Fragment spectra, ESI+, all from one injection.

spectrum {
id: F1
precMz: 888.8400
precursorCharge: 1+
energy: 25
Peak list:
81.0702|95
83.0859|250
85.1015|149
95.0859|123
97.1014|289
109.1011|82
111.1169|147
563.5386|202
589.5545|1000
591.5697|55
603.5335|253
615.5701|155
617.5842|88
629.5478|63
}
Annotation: Likely formula C57H106O5 ([M+NH4]+, ion C57H110NO5+). Likely class: Glycerolipids. Elutes at 1080 s.
Assigned peaks: m/z 81.0702 C6H9+ | m/z 83.0859 C6H11+ | m/z 85.1015 C6H13+ | m/z 95.0859 C7H11+ | m/z 97.1014 C7H13+ | m/z 109.1011 C8H13+ | m/z 111.1169 C8H15+ | m/z 563.5386 C37H71O3+ | m/z 589.5545 C39H73O3+ | m/z 591.5697 C39H75O3+ | m/z 603.5335 C39H71O4+ | m/z 615.5701 C41H75O3+

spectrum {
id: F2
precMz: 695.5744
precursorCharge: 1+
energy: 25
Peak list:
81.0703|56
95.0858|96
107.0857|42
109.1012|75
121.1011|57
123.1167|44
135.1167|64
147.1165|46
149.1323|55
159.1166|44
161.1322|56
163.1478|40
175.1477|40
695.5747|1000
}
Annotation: Level 4: C49H75O2+. Elutes at 1082 s.
Assigned peaks: m/z 81.0703 C6H9+ | m/z 95.0858 C7H11+ | m/z 107.0857 C8H11+ | m/z 109.1012 C8H13+ | m/z 121.1011 C9H13+ | m/z 123.1167 C9H15+ | m/z 135.1167 C10H15+ | m/z 147.1165 C11H15+ | m/z 149.1323 C11H17+ | m/z 159.1166 C12H15+ | m/z 161.1322 C12H17+ | m/z 163.1478 C12H19+ | m/z 175.1477 C13H19+ | m/z 695.5747 precursor

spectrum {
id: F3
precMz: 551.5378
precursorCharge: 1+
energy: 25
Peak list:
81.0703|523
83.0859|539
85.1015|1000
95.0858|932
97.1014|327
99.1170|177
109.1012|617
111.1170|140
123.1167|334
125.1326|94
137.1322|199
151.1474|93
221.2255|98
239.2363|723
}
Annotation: Composition C36H71O3+; not identified further. Elutes at 1082 s.
Assigned peaks: m/z 81.0703 C6H9+ | m/z 83.0859 C6H11+ | m/z 85.1015 C6H13+ | m/z 95.0858 C7H11+ | m/z 97.1014 C7H13+ | m/z 99.1170 C7H15+ | m/z 109.1012 C8H13+ | m/z 111.1170 C8H15+ | m/z 123.1167 C9H15+ | m/z 125.1326 C9H17+ | m/z 137.1322 C10H17+ | m/z 151.1474 C11H19+ | m/z 239.2363 C16H31O+

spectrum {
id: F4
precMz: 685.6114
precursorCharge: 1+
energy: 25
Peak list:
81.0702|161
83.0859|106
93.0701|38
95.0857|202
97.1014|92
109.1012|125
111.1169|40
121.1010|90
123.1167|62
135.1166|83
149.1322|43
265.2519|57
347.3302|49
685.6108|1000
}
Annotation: Composition C45H81O4+; not identified further. Likely class: Glycerolipids. Elutes at 1083 s.
Assigned peaks: m/z 81.0702 C6H9+ | m/z 83.0859 C6H11+ | m/z 93.0701 C7H9+ | m/z 95.0857 C7H11+ | m/z 97.1014 C7H13+ | m/z 109.1012 C8H13+ | m/z 111.1169 C8H15+ | m/z 121.1010 C9H13+ | m/z 123.1167 C9H15+ | m/z 135.1166 C10H15+ | m/z 149.1322 C11H17+ | m/z 265.2519 C18H33O+ | m/z 347.3302 C24H43O+ | m/z 685.6108 precursor

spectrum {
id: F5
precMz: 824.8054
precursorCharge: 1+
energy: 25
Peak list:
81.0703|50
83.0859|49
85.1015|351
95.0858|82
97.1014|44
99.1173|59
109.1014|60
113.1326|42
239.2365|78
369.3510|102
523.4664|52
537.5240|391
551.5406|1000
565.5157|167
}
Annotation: Likely formula C52H102O5 ([M+NH4]+, ion C52H106NO5+). Likely class: Glycerolipids. Elutes at 1084 s.
Assigned peaks: m/z 81.0703 C6H9+ | m/z 83.0859 C6H11+ | m/z 85.1015 C6H13+ | m/z 95.0858 C7H11+ | m/z 97.1014 C7H13+ | m/z 99.1173 C7H15+ | m/z 109.1014 C8H13+ | m/z 113.1326 C8H17+ | m/z 239.2365 C16H31O+ | m/z 369.3510 C27H45+ | m/z 537.5240 C35H69O3+ | m/z 551.5406 C36H71O3+

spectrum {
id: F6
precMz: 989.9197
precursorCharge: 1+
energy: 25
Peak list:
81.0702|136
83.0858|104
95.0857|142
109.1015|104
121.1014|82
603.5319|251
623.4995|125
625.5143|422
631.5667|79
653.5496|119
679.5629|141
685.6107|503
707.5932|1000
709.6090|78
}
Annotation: Composition C62H121N2O6+; not identified further. Another ion of the same compound would help confirm this. Elutes at 1085 s.
Assigned peaks: m/z 81.0702 C6H9+ | m/z 83.0858 C6H11+ | m/z 95.0857 C7H11+ | m/z 109.1015 C8H13+ | m/z 121.1014 C9H13+ | m/z 603.5319 C34H71N2O6+ | m/z 623.4995 C36H67N2O6+ | m/z 625.5143 C36H69N2O6+ | m/z 631.5667 C41H75O4+ | m/z 679.5629 C40H75N2O6+ | m/z 685.6107 C40H81N2O6+ | m/z 707.5932 C42H79N2O6+ | m/z 709.6090 C42H81N2O6+

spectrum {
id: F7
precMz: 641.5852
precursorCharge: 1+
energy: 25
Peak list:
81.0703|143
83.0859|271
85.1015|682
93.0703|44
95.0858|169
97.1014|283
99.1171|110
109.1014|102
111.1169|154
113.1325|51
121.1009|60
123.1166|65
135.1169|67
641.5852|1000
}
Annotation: The ion is best explained as C43H77O3+. Elutes at 1085 s.
Assigned peaks: m/z 81.0703 C6H9+ | m/z 83.0859 C6H11+ | m/z 85.1015 C6H13+ | m/z 93.0703 C7H9+ | m/z 95.0858 C7H11+ | m/z 97.1014 C7H13+ | m/z 99.1171 C7H15+ | m/z 109.1014 C8H13+ | m/z 111.1169 C8H15+ | m/z 113.1325 C8H17+ | m/z 121.1009 C9H13+ | m/z 123.1166 C9H15+ | m/z 135.1169 C10H15+ | m/z 641.5852 precursor

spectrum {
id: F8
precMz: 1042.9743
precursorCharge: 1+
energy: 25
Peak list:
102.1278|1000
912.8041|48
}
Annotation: Composition C67H128NO6+; not identified further. Likely class: Glycerolipids. Elutes at 1086 s.

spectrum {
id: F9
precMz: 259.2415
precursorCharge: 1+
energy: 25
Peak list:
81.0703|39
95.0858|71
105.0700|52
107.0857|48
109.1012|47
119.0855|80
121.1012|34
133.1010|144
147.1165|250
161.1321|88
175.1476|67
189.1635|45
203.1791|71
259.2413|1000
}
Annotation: Composition C19H31+; not identified further. Elutes at 1087 s.
Assigned peaks: m/z 81.0703 C6H9+ (C13H22 lost) | m/z 95.0858 C7H11+ (C12H20 lost) | m/z 105.0700 C8H9+ (C11H22 lost) | m/z 107.0857 C8H11+ (C11H20 lost) | m/z 109.1012 C8H13+ (C11H18 lost) | m/z 119.0855 C9H11+ (C10H20 lost) | m/z 121.1012 C9H13+ (C10H18 lost) | m/z 133.1010 C10H13+ (C9H18 lost) | m/z 147.1165 C11H15+ (C8H16 lost) | m/z 161.1321 C12H17+ (C7H14 lost) | m/z 175.1476 C13H19+ (C6H12 lost) | m/z 189.1635 C14H21+ (C5H10 lost) | m/z 203.1791 C15H23+ (C4H8 lost) | m/z 259.2413 precursor

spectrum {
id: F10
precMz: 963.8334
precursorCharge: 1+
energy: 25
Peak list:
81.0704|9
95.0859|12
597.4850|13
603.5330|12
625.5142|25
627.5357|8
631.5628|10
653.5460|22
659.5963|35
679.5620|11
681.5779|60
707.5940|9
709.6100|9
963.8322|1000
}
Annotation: Best ion formula, uncertain: C61H112NaO6+. Elutes at 1088 s.
Assigned peaks: m/z 81.0704 C6H9+ | m/z 95.0859 C7H11+ | m/z 597.4850 C37H66NaO4+ | m/z 603.5330 C37H72NaO4+ | m/z 627.5357 C41H71O4+ | m/z 631.5628 C39H76NaO4+ | m/z 679.5620 C43H76NaO4+ | m/z 681.5779 C43H78NaO4+ | m/z 707.5940 C45H80NaO4+ | m/z 709.6100 C45H82NaO4+ | m/z 963.8322 precursor

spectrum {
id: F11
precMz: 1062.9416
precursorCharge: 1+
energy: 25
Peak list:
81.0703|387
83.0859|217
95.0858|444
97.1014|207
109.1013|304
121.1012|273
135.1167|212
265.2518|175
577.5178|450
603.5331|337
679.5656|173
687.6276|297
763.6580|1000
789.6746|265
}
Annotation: Likely formula C69H120O6 ([M+NH4]+, ion C69H124NO6+). Likely class: Glycerolipids. Elutes at 1089 s.
Assigned peaks: m/z 81.0703 C6H9+ | m/z 83.0859 C6H11+ | m/z 95.0858 C7H11+ | m/z 97.1014 C7H13+ | m/z 109.1013 C8H13+ | m/z 121.1012 C9H13+ | m/z 135.1167 C10H15+ | m/z 265.2518 C18H33O+ | m/z 679.5656 C45H75O4+ | m/z 687.6276 C45H83O4+ | m/z 763.6580 C51H87O4+ | m/z 789.6746 C53H89O4+

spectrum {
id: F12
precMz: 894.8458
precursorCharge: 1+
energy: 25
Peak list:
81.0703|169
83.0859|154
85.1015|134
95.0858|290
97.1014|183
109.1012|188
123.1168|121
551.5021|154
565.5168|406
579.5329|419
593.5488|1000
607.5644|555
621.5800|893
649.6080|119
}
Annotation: Best ion formula, uncertain: C56H112NO6+. Elutes at 1089 s.
Assigned peaks: m/z 81.0703 C6H9+ | m/z 83.0859 C6H11+ | m/z 85.1015 C6H13+ | m/z 95.0858 C7H11+ | m/z 97.1014 C7H13+ | m/z 109.1012 C8H13+ | m/z 123.1168 C9H15+ | m/z 551.5021 C35H67O4+ | m/z 593.5488 C38H73O4+

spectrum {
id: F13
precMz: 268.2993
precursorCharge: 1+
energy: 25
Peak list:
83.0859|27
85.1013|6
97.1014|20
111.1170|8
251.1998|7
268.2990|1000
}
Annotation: Composition C18H38N+; not identified further. Elutes at 1090 s.
Assigned peaks: m/z 83.0859 C6H11+ (C12H27N lost) | m/z 85.1013 C6H13+ (C12H25N lost) | m/z 97.1014 C7H13+ (C11H25N lost) | m/z 111.1170 C8H15+ (C10H23N lost) | m/z 268.2990 precursor

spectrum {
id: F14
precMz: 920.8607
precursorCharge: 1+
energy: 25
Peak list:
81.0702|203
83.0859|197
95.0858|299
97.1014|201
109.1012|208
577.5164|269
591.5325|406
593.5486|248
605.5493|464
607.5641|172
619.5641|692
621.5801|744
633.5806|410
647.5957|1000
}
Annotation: triacylglycerol; TG 55:1; C58H110O6; [M+NH4]+. Elutes at 1091 s.
Assigned peaks: m/z 81.0702 C6H9+ | m/z 83.0859 C6H11+ | m/z 95.0858 C7H11+ | m/z 97.1014 C7H13+ | m/z 109.1012 C8H13+ | m/z 605.5493 C39H73O4+ | m/z 621.5801 C40H77O4+ | m/z 633.5806 C41H77O4+ | m/z 647.5957 C42H79O4+

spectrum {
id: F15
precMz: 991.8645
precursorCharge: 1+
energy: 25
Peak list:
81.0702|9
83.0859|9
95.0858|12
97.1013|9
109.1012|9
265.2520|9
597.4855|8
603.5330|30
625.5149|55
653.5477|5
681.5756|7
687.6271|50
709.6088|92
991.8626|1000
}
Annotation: Best ion formula, uncertain: C63H116NaO6+. Elutes at 1096 s.
Assigned peaks: m/z 81.0702 C6H9+ | m/z 83.0859 C6H11+ | m/z 95.0858 C7H11+ | m/z 97.1013 C7H13+ | m/z 109.1012 C8H13+ | m/z 265.2520 C18H33O+ | m/z 597.4855 C37H66NaO4+ | m/z 603.5330 C37H72NaO4+ | m/z 653.5477 C41H74NaO4+ | m/z 709.6088 C45H82NaO4+ | m/z 991.8626 precursor

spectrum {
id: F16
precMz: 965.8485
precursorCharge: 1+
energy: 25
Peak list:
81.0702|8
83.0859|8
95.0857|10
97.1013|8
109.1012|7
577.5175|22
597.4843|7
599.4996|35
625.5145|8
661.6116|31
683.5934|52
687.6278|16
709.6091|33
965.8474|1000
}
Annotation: Best ion formula, uncertain: C61H114NaO6+. Elutes at 1098 s.
Assigned peaks: m/z 81.0702 C6H9+ | m/z 83.0859 C6H11+ | m/z 95.0857 C7H11+ | m/z 97.1013 C7H13+ | m/z 109.1012 C8H13+ | m/z 577.5175 C35H70NaO4+ | m/z 597.4843 C37H66NaO4+ | m/z 599.4996 C37H68NaO4+ | m/z 683.5934 C43H80NaO4+ | m/z 709.6091 C45H82NaO4+ | m/z 965.8474 precursor

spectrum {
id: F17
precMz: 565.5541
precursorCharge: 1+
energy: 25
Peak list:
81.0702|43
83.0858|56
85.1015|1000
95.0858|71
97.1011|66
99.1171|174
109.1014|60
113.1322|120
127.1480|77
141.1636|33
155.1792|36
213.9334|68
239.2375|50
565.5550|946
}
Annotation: Level 4: C37H73O3+. Elutes at 1098 s.
Assigned peaks: m/z 81.0702 C6H9+ | m/z 83.0858 C6H11+ | m/z 85.1015 C6H13+ | m/z 95.0858 C7H11+ | m/z 97.1011 C7H13+ | m/z 99.1171 C7H15+ | m/z 109.1014 C8H13+ | m/z 113.1322 C8H17+ | m/z 127.1480 C9H19+ | m/z 239.2375 C16H31O+ | m/z 565.5550 precursor

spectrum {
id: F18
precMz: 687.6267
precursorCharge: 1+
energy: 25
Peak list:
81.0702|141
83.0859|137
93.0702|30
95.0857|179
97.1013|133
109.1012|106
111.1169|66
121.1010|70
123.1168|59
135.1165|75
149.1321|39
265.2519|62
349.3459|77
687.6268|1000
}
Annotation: Composition C45H83O4+; not identified further. Likely class: Glycerolipids. Elutes at 1100 s.
Assigned peaks: m/z 81.0702 C6H9+ | m/z 83.0859 C6H11+ | m/z 93.0702 C7H9+ | m/z 95.0857 C7H11+ | m/z 97.1013 C7H13+ | m/z 109.1012 C8H13+ | m/z 111.1169 C8H15+ | m/z 121.1010 C9H13+ | m/z 123.1168 C9H15+ | m/z 135.1165 C10H15+ | m/z 149.1321 C11H17+ | m/z 265.2519 C18H33O+ | m/z 349.3459 C24H45O+ | m/z 687.6268 precursor

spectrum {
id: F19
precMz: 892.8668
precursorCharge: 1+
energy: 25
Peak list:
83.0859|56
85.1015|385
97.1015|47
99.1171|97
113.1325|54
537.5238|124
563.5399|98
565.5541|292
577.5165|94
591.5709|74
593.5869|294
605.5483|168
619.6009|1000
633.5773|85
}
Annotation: Best ion formula, uncertain: C57H114NO5+. Elutes at 1106 s.
Assigned peaks: m/z 83.0859 C6H11+ | m/z 85.1015 C6H13+ | m/z 97.1015 C7H13+ | m/z 99.1171 C7H15+ | m/z 113.1325 C8H17+ | m/z 537.5238 C35H69O3+ | m/z 563.5399 C37H71O3+ | m/z 565.5541 C37H73O3+ | m/z 591.5709 C39H75O3+ | m/z 593.5869 C39H77O3+ | m/z 619.6009 C41H79O3+

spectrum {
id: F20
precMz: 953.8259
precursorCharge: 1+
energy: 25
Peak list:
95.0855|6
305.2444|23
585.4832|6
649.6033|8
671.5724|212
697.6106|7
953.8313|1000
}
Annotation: Unassigned. Elutes at 1107 s.

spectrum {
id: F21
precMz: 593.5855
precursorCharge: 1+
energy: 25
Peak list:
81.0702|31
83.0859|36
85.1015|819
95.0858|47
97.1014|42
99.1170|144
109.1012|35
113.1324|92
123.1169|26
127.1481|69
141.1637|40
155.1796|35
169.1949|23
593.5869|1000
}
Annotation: Level 4: C39H77O3+. May be an in-source fragment of F19. Elutes at 1109 s.
Assigned peaks: m/z 83.0859 C6H11+ | m/z 85.1015 C6H13+ | m/z 95.0858 C7H11+ | m/z 97.1014 C7H13+ | m/z 99.1170 C7H15+ | m/z 109.1012 C8H13+ | m/z 113.1324 C8H17+ | m/z 127.1481 C9H19+ | m/z 141.1637 C10H21+ | m/z 155.1796 C11H23+ | m/z 593.5869 precursor

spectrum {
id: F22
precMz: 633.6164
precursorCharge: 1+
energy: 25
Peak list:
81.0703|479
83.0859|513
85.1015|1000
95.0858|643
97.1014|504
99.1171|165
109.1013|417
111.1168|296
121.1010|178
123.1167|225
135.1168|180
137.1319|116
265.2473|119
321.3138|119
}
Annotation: Level 4: C42H81O3+. Elutes at 1110 s.
Assigned peaks: m/z 81.0703 C6H9+ | m/z 83.0859 C6H11+ | m/z 85.1015 C6H13+ | m/z 95.0858 C7H11+ | m/z 97.1014 C7H13+ | m/z 99.1171 C7H15+ | m/z 109.1013 C8H13+ | m/z 111.1168 C8H15+ | m/z 121.1010 C9H13+ | m/z 123.1167 C9H15+ | m/z 135.1168 C10H15+ | m/z 137.1319 C10H17+

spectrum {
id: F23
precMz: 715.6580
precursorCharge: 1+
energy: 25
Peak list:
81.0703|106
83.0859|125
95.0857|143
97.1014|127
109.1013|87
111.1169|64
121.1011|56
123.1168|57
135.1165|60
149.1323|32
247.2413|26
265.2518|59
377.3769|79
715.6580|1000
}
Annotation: Composition C47H87O4+; not identified further. Likely class: Glycerolipids. Elutes at 1112 s.
Assigned peaks: m/z 81.0703 C6H9+ | m/z 83.0859 C6H11+ | m/z 95.0857 C7H11+ | m/z 97.1014 C7H13+ | m/z 109.1013 C8H13+ | m/z 111.1169 C8H15+ | m/z 121.1011 C9H13+ | m/z 123.1168 C9H15+ | m/z 135.1165 C10H15+ | m/z 149.1323 C11H17+ | m/z 247.2413 C18H31+ | m/z 377.3769 C26H49O+ | m/z 715.6580 precursor

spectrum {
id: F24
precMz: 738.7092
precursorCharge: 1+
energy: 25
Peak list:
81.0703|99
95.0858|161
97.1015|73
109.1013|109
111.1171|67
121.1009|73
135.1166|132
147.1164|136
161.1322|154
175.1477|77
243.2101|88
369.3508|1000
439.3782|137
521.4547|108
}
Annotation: cholesteryl ester; CE 23:1; C50H88O2; [M+NH4]+. Elutes at 1112 s.
Assigned peaks: m/z 81.0703 C6H9+ | m/z 95.0858 C7H11+ | m/z 97.1015 C7H13+ | m/z 109.1013 C8H13+ | m/z 111.1171 C8H15+ | m/z 121.1009 C9H13+ | m/z 135.1166 C10H15+ | m/z 147.1164 C11H15+ | m/z 161.1322 C12H17+ | m/z 175.1477 C13H19+ | m/z 243.2101 C18H27+ | m/z 369.3508 C27H45+

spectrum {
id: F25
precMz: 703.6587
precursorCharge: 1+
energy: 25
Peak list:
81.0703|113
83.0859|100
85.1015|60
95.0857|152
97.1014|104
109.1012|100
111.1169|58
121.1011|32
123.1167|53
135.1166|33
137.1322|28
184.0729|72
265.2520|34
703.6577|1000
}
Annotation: Precursor ion composition C46H87O4+; no structure assigned. Elutes at 1113 s.
Assigned peaks: m/z 81.0703 C6H9+ | m/z 83.0859 C6H11+ | m/z 85.1015 C6H13+ | m/z 95.0857 C7H11+ | m/z 97.1014 C7H13+ | m/z 109.1012 C8H13+ | m/z 111.1169 C8H15+ | m/z 121.1011 C9H13+ | m/z 123.1167 C9H15+ | m/z 135.1166 C10H15+ | m/z 137.1322 C10H17+ | m/z 184.0729 C9H12O4+• | m/z 265.2520 C18H33O+ | m/z 703.6577 precursor

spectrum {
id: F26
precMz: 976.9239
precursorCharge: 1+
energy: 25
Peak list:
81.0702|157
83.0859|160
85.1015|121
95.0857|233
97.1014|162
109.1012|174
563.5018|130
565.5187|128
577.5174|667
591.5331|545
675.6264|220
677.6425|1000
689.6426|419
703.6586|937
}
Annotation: triacylglycerol; TG 59:1; C62H118O6; [M+NH4]+. Only the total of carbons and double bonds is known. Elutes at 1115 s.
Assigned peaks: m/z 81.0702 C6H9+ | m/z 83.0859 C6H11+ | m/z 85.1015 C6H13+ | m/z 95.0857 C7H11+ | m/z 97.1014 C7H13+ | m/z 109.1012 C8H13+ | m/z 565.5187 C36H69O4+ | m/z 677.6425 C44H85O4+ | m/z 689.6426 C45H85O4+ | m/z 703.6586 C46H87O4+

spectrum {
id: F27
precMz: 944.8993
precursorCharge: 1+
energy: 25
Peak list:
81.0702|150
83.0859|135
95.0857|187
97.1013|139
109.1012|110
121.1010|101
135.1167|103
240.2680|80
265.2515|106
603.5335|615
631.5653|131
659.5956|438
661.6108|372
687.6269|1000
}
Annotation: Composition C61H118NO5+; not identified further. Another ion of the same compound would help confirm this. Elutes at 1116 s.
Assigned peaks: m/z 81.0702 C6H9+ | m/z 83.0859 C6H11+ | m/z 95.0857 C7H11+ | m/z 97.1013 C7H13+ | m/z 109.1012 C8H13+ | m/z 121.1010 C9H13+ | m/z 135.1167 C10H15+ | m/z 240.2680 C16H34N+ | m/z 603.5335 C39H71O4+ | m/z 631.5653 C41H75O4+ | m/z 659.5956 C43H79O4+ | m/z 687.6269 C45H83O4+

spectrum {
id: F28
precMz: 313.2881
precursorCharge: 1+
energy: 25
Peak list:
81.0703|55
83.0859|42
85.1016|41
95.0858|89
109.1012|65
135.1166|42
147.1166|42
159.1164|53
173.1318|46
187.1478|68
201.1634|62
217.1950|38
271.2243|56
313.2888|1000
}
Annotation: Composition C23H37+; not identified further. Elutes at 1119 s.
Assigned peaks: m/z 81.0703 C6H9+ | m/z 83.0859 C6H11+ | m/z 85.1016 C6H13+ | m/z 95.0858 C7H11+ | m/z 109.1012 C8H13+ | m/z 135.1166 C10H15+ (C13H22 lost) | m/z 147.1166 C11H15+ (C12H22 lost) | m/z 159.1164 C12H15+ (C11H22 lost) | m/z 173.1318 C13H17+ (C10H20 lost) | m/z 187.1478 C14H19+ (C9H18 lost) | m/z 201.1634 C15H21+ (C8H16 lost) | m/z 217.1950 C16H25+ (C7H12 lost) | m/z 313.2888 precursor

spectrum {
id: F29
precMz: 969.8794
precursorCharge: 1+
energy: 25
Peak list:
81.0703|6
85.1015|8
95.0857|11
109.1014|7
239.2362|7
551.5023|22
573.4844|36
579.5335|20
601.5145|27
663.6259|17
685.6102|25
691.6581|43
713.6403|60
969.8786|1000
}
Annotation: Best ion formula, uncertain: C61H118NaO6+. Elutes at 1123 s.
Assigned peaks: m/z 81.0703 C6H9+ | m/z 85.1015 C6H13+ | m/z 95.0857 C7H11+ | m/z 109.1014 C8H13+ | m/z 239.2362 C16H31O+ | m/z 573.4844 C35H66NaO4+ | m/z 663.6259 C41H84NaO4+ | m/z 685.6102 C43H82NaO4+ | m/z 691.6581 C43H88NaO4+ | m/z 713.6403 C45H86NaO4+ | m/z 969.8786 precursor

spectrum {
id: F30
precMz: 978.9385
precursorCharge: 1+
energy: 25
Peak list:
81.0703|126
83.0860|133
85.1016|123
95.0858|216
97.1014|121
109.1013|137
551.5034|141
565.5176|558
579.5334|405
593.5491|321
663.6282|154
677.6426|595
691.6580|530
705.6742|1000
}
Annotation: triacylglycerol; TG 59:0; C62H120O6; [M+NH4]+. Elutes at 1126 s.
Assigned peaks: m/z 81.0703 C6H9+ | m/z 83.0860 C6H11+ | m/z 85.1016 C6H13+ | m/z 95.0858 C7H11+ | m/z 97.1014 C7H13+ | m/z 109.1013 C8H13+ | m/z 551.5034 C35H67O4+ | m/z 565.5176 C36H69O4+ | m/z 579.5334 C37H71O4+ | m/z 593.5491 C38H73O4+ | m/z 663.6282 C43H83O4+ | m/z 677.6426 C44H85O4+ | m/z 705.6742 C46H89O4+

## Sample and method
Organism: Homo sapiens
Instrument: ABI Sciex 6600 TripleTOF
Material: Cultured cells
Genotype: wild type
Strain: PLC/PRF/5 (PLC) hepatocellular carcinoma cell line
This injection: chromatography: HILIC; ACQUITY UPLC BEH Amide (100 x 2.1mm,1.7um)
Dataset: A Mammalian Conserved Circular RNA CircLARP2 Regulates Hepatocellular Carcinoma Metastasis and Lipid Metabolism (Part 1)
